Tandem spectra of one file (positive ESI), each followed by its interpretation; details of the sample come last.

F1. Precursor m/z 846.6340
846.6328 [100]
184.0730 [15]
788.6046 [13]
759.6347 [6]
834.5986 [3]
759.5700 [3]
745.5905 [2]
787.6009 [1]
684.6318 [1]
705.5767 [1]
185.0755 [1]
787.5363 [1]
ether phosphatidylcholine; PC O-42:7; C50H88NO7P; [M+H]+. RT = 7.3 min.
Fragment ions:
  846.6328 precursor
  788.6046 C48H85O6P+•
  787.6009 C48H84O6P+
  759.5700 C46H80O6P+
  745.5905 C46H82O5P+
  684.6318 C45H82NO3+
  184.0730 C5H15NO4P+

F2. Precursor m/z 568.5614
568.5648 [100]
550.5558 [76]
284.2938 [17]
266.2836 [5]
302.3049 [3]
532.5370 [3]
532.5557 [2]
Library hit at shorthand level: Cer 36:0;O2 | C36H73NO3 | [M+H]+. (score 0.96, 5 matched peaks). RT = 7.6 min.
Fragment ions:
  568.5648 precursor
  550.5558 C36H72NO2+
  302.3049 C18H40NO2+
  284.2938 C18H38NO+
  266.2836 C18H36N+

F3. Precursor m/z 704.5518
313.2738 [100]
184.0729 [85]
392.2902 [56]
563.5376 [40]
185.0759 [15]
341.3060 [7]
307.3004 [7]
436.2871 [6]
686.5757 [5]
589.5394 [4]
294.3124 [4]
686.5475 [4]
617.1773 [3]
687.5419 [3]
Composition C39H79NO7P+; not identified further. (p = 1.00). RT = 7.7 min.
Fragment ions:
  563.5376 C37H71O3+
  392.2902 C20H43NO4P+
  341.3060 C21H41O3+
  313.2738 C19H37O3+
  307.3004 C21H39O+
  184.0729 C5H15NO4P+

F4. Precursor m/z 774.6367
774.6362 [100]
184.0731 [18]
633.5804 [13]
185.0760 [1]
[M+H]+ of PC O-36:1, C44H88NO7P. (p = 0.99). RT = 8.0 min.
Fragment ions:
  774.6362 precursor
  633.5804 C41H77O4+
  184.0731 C5H15NO4P+

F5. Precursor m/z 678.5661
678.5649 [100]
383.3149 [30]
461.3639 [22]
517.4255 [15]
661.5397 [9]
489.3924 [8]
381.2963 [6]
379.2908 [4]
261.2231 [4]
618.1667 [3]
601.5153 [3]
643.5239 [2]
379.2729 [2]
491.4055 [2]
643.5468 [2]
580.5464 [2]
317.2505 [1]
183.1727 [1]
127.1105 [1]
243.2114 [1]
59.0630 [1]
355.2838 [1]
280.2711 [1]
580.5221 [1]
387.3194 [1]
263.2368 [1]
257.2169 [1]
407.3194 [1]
Level 3: TG 38:3 | C41H72O6 | [M+NH4]+. Only the total of carbons and double bonds is known. RT = 8.1 min.
Fragment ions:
  678.5649 precursor
  661.5397 C41H73O6+
  580.5464 C40H70NO+
  517.4255 C33H57O4+
  489.3924 C31H53O4+
  461.3639 C29H49O4+
  383.3149 C23H43O4+

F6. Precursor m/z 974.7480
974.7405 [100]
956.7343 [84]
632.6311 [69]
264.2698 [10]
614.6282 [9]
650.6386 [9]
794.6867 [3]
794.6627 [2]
C54H103NO13, seen as [M+H]+: Hex2Cer 18:1;O2/24:0. (dihexosylceramide). RT = 8.2 min.
Fragment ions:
  974.7405 precursor
  956.7343 C54H102NO12+
  794.6867 C48H92NO7+
  632.6311 C42H82NO2+
  264.2698 C18H34N+

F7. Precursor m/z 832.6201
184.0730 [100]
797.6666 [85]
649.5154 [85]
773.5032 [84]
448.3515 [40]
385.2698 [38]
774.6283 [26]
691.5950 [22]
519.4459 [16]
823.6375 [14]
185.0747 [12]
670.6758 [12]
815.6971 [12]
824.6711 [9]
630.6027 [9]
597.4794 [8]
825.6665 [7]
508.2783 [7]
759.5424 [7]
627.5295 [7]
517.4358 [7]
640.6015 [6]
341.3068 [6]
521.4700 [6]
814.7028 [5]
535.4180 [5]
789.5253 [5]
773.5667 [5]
Composition C49H87NO7P+; not identified further. (p = 0.97). RT = 8.3 min.
Fragment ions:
  640.6015 C43H78NO2+
  519.4459 C36H57NO+•
  517.4358 C30H62O4P+
  385.2698 C18H42O6P+
  341.3068 C21H41O3+
  184.0730 C5H15NO4P+

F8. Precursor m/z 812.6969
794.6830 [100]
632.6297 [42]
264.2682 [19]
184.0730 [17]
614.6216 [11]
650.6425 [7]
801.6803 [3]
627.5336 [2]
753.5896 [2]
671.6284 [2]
Likely formula C48H93NO8 ([M+H]+, ion C48H94NO8+). Class: Sphingolipids. (p = 1.00). RT = 8.4 min.
Fragment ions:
  794.6830 C48H92NO7+
  650.6425 C42H84NO3+
  614.6216 C42H80NO+
  264.2682 C18H34N+
  184.0730 C9H12O4+•

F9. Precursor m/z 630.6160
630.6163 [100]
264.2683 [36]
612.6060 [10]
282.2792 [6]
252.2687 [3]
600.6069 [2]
Composition C42H80NO2+; not identified further. Class: Sphingolipids. (p = 1.00). RT = 8.4 min.
Fragment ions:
  630.6163 precursor
  612.6060 C42H78NO+
  600.6069 C41H78NO+
  282.2792 C18H36NO+
  264.2683 C18H34N+
  252.2687 C17H34N+

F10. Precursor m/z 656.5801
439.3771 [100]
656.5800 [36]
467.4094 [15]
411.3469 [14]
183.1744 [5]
Tentative composition C39H78NO6+. RT = 8.6 min.
Fragment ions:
  656.5800 precursor
  467.4094 C29H55O4+
  439.3771 C27H51O4+
  411.3469 C25H47O4+
  183.1744 C12H23O+

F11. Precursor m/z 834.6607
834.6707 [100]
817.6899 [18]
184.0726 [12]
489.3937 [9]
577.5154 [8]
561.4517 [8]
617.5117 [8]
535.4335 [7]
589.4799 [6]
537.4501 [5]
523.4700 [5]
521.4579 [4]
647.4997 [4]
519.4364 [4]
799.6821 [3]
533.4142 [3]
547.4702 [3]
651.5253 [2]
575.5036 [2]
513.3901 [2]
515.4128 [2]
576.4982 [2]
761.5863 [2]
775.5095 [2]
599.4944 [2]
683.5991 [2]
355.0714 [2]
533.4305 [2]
Level 3: TG 50:9 | C53H84O6 | [M+NH4]+. Only the total of carbons and double bonds is known. RT = 9.0 min.
Fragment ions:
  834.6707 precursor
  683.5991 C45H79O4+
  651.5253 C42H69NO4+•
  647.4997 C43H67O4+
  617.5117 C39H69O5+
  589.4799 C37H65O5+
  576.4982 C36H66NO4+
  575.5036 C37H67O4+
  561.4517 C35H61O5+
  547.4702 C35H63O4+
  537.4501 C33H61O5+
  535.4335 C33H59O5+
  523.4700 C33H63O4+
  521.4579 C33H61O4+
  515.4128 C36H53NO+•
  489.3937 C31H53O4+

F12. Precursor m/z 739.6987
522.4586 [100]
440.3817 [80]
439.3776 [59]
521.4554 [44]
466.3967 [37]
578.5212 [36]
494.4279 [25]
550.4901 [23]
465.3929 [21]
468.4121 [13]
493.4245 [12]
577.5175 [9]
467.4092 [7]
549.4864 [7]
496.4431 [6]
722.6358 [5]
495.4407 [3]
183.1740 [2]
Unknown. RT = 9.5 min

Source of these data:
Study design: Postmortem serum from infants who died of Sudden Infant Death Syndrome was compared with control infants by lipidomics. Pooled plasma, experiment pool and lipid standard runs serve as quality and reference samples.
Method: positive mode
Run type: pooled QC
Dataset: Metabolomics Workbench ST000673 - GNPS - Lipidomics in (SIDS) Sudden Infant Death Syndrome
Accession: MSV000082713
